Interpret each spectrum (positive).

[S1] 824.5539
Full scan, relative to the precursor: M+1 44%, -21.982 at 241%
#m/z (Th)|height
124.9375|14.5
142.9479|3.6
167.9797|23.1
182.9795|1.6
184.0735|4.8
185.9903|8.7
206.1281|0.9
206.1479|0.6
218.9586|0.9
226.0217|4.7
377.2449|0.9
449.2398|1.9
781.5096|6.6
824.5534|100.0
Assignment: Unknown. Observed at 384 s. Energy setting: 30.

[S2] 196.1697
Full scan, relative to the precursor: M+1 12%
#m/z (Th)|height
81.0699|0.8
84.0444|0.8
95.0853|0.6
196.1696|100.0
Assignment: The ion is C12H22NO+. Observed at 384 s. Energy setting: 30.
Annotated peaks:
  81.0699 = C6H9+ (C6H13NO lost)
  84.0444 = C4H6NO+ (C8H16 lost)
  95.0853 = C7H11+ (C5H11NO lost)
  196.1696 = precursor

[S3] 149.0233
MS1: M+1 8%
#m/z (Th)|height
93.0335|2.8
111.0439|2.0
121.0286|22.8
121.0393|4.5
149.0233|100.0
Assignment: The ion is C8H5O3+. Observed at 385 s. Energy setting: 30.
Annotated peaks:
  93.0335 = C6H5O+ (C2O2 lost)
  121.0286 = C7H5O2+ (CO lost)
  149.0233 = precursor

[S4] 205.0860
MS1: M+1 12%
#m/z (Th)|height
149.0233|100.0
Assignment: The ion is C12H13O3+. Observed at 386 s. Energy setting: 30.
Annotated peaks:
  149.0233 = C8H5O3+ (C4H8 lost)

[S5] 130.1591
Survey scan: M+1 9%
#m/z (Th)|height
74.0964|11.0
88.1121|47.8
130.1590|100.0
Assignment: The ion is C8H20N+. Observed at 386 s. Energy setting: 30.
Annotated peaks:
  74.0964 = C4H12N+ (C4H8 lost)
  88.1121 = C5H14N+ (C3H6 lost)
  130.1590 = precursor

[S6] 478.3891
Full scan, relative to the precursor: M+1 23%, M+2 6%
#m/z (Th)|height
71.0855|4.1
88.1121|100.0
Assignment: The ion is C29H52NO4+. Observed at 386 s. Energy setting: 30.
Annotated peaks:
  71.0855 = C5H11+
  88.1121 = C5H14N+

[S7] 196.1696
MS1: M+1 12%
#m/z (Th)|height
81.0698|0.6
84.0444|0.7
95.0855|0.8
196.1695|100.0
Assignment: The ion is C12H22NO+. Observed at 386 s. Energy setting: 30.
Annotated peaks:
  81.0698 = C6H9+ (C6H13NO lost)
  84.0444 = C4H6NO+ (C8H16 lost)
  95.0855 = C7H11+ (C5H11NO lost)
  196.1695 = precursor

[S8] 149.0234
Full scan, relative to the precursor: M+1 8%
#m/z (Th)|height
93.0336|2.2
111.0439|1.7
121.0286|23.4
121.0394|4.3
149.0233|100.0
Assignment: The ion is C8H5O3+. Observed at 387 s. Energy setting: 30.
Annotated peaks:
  93.0336 = C6H5O+ (C2O2 lost)
  121.0286 = C7H5O2+ (CO lost)
  149.0233 = precursor

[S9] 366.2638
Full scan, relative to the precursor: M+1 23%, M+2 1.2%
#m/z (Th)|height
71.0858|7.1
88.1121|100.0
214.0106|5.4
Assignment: Best ion formula, uncertain: C21H36NO4+. Observed at 387 s. Energy setting: 30.
Annotated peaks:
  71.0858 = C5H11+
  88.1121 = C5H14N+

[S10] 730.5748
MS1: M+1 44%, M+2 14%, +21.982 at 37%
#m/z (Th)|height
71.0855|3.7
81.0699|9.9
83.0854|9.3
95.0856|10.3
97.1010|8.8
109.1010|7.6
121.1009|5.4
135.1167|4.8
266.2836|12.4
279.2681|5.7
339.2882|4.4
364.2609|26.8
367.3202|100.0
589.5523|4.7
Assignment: The ion is C41H81NO7P+. Observed at 388 s. Energy setting: 30.
Annotated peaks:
  81.0699 = C6H9+
  83.0854 = C6H11+
  95.0856 = C7H11+
  97.1010 = C7H13+
  109.1010 = C8H13+
  121.1009 = C9H13+
  135.1167 = C10H15+
  266.2836 = C18H36N+
  279.2681 = C19H35O+
  364.2609 = C18H39NO4P+
  367.3202 = C23H43O3+

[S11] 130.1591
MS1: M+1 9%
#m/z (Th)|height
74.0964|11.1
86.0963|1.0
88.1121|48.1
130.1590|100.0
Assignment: The ion is C8H20N+. Observed at 388 s. Energy setting: 30.
Annotated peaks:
  74.0964 = C4H12N+ (C4H8 lost)
  88.1121 = C5H14N+ (C3H6 lost)
  130.1590 = precursor

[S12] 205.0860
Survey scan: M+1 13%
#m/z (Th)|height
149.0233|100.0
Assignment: The ion is C12H13O3+. Observed at 388 s. Energy setting: 30.
Annotated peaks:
  149.0233 = C8H5O3+ (C4H8 lost)

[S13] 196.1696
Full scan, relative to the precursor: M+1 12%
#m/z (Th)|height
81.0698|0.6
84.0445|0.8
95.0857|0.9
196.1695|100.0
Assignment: The ion is C12H22NO+. Observed at 389 s. Energy setting: 30.
Annotated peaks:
  81.0698 = C6H9+ (C6H13NO lost)
  84.0445 = C4H6NO+ (C8H16 lost)
  95.0857 = C7H11+ (C5H11NO lost)
  196.1695 = precursor

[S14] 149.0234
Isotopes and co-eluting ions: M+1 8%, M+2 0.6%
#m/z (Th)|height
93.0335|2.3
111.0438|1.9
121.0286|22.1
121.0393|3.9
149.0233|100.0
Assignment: The ion is C8H5O3+. Observed at 389 s. Energy setting: 30.
Annotated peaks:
  93.0335 = C6H5O+ (C2O2 lost)
  121.0286 = C7H5O2+ (CO lost)
  149.0233 = precursor

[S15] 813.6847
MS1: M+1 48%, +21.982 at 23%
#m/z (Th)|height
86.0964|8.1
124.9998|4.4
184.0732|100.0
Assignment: [M+H]+ of SM 42:2;O2, C47H93N2O6P. Observed at 390 s. Energy setting: 30.
Annotated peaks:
  86.0964 = C5H12N+
  124.9998 = C2H6O4P+
  184.0732 = C5H15NO4P+

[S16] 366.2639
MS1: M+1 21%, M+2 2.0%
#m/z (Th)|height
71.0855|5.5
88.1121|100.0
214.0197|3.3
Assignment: The ion is C21H36NO4+. Observed at 390 s. Energy setting: 30.
Annotated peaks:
  71.0855 = C5H11+
  88.1121 = C5H14N+

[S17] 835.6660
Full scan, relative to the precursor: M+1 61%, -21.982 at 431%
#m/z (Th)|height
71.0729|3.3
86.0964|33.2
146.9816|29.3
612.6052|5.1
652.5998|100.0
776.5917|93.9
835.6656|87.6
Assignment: [M+Na]+ of SM 42:2;O2, C47H93N2O6P. Observed at 390 s. Energy setting: 30.
Annotated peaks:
  86.0964 = C5H12N+
  146.9816 = C2H5NaO4P+
  612.6052 = C40H79NNaO+
  652.5998 = C42H79NNaO2+ (C5H14NO4P lost)
  776.5917 = C44H84NNaO6P+ (C3H9N lost)
  835.6656 = precursor

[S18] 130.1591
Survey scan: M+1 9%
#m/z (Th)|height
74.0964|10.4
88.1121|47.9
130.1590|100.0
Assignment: The ion is C8H20N+. Observed at 390 s. Energy setting: 30.
Annotated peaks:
  74.0964 = C4H12N+ (C4H8 lost)
  88.1121 = C5H14N+ (C3H6 lost)
  130.1590 = precursor

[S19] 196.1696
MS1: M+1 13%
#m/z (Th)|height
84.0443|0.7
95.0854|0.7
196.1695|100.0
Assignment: The ion is C12H22NO+. Observed at 391 s. Energy setting: 30.
Annotated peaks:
  84.0443 = C4H6NO+ (C8H16 lost)
  95.0854 = C7H11+ (C5H11NO lost)
  196.1695 = precursor

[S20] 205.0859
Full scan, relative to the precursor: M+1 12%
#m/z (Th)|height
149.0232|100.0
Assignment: The ion is C12H13O3+. Observed at 391 s. Energy setting: 30.
Annotated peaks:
  149.0232 = C8H5O3+ (C4H8 lost)

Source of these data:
Organism or sample type: Homo sapiens
Instrument: Thermo Q Exactive HF hybrid Orbitrap
Mass range: lowmz
Material: iPSC-derived cardiomyocytes
Treatment: fatty acid supplementation
Method: reversed phase C18, positive mode
Genotype: wild type
Time: 12 days
Dataset: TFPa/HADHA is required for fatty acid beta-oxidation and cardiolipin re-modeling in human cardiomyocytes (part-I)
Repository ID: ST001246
